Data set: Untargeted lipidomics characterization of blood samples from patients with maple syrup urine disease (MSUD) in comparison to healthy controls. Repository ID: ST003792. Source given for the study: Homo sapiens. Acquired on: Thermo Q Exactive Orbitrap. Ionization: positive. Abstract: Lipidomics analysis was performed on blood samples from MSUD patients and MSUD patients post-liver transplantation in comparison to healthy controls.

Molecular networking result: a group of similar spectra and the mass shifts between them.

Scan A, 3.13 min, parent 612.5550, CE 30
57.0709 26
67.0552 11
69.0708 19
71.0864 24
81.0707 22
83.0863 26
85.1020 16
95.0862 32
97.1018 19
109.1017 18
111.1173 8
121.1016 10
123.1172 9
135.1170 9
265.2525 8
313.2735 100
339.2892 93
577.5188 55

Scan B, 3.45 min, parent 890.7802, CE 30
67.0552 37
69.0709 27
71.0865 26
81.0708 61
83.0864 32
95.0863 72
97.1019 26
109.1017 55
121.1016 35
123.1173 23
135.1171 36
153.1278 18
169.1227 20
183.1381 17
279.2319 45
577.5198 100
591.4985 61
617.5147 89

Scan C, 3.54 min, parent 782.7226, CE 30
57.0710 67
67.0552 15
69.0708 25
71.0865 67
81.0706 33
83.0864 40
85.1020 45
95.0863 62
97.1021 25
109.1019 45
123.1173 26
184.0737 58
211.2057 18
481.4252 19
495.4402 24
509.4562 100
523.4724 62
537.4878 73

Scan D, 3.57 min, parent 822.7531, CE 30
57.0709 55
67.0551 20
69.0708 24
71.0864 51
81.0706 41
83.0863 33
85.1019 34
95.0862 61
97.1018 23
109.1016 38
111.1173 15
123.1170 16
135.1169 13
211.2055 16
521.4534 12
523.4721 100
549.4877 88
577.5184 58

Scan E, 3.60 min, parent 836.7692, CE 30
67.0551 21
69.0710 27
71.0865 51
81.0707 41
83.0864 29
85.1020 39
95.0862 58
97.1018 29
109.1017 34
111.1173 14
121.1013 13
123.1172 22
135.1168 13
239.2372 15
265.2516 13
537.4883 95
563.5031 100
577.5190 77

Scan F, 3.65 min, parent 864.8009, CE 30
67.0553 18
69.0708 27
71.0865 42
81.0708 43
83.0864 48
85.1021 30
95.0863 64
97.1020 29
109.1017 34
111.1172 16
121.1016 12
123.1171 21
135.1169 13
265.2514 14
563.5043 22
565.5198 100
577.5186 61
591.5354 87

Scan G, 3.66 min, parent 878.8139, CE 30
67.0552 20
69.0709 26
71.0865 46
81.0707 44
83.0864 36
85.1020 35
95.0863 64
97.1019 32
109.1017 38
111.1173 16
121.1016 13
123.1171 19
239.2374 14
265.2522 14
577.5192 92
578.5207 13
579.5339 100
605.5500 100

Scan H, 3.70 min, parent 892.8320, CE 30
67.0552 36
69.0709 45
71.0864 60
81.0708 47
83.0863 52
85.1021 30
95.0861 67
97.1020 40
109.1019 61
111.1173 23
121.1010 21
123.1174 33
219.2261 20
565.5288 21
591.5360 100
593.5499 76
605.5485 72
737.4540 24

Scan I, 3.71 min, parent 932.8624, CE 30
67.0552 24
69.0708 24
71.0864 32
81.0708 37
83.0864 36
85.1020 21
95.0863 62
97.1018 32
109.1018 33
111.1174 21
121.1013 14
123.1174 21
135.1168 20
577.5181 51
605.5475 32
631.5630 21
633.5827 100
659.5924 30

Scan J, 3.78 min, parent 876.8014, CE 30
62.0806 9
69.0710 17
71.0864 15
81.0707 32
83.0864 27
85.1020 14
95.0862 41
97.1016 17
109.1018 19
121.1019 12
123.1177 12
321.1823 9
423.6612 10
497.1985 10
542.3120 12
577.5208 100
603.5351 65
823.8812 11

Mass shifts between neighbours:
G = E +C3H6 (42.0447)
G = F +CH2 (14.0130)
G = A +C18H34O (266.2589)
G = D +C4H8 (56.0608)
H = G +CH2 (14.0181)
E = C +C4H6 (54.0466)
I = E +C7H12 (96.0932)
B = E +C3H2O (54.0110)
J = E +C3H4 (40.0322)

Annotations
G: [M+NH4]+ of TG 52:1, C55H104O6 (rule-based lipid annotation). Only the total of carbons and double bonds is known.
E: Lipid: TG 49:1 (C52H98O6, [M+NH4]+).
F: [M+NH4]+ of TG 51:1, C54H102O6 (rule-based lipid annotation).
A: DG 16:0_18:1, C37H70O5, [M+NH4]+; diacylglycerol by its class-specific fragments.
D: Lipid: TG 48:1 (C51H96O6, [M+NH4]+). Only the total of carbons and double bonds is known.
H: Tentative composition C56H110NO6+.
C: [M+NH4]+ of TG 45:0, C48H92O6 (rule-based lipid annotation). Only the total of carbons and double bonds is known.
I: Composition C59H114NO6+; not identified further. Likely class: Glycerolipids.
B: Tentative composition C55H104NO7+.
J: Peaks explained: 577.5208 C37H69O4+, 95.0862 C7H11+, 83.0864 C6H11+, 81.0707 C6H9+. [M+NH4]+ of TG 52:2, C55H102O6 (rule-based lipid annotation). Sum composition; the individual chains are not resolved.
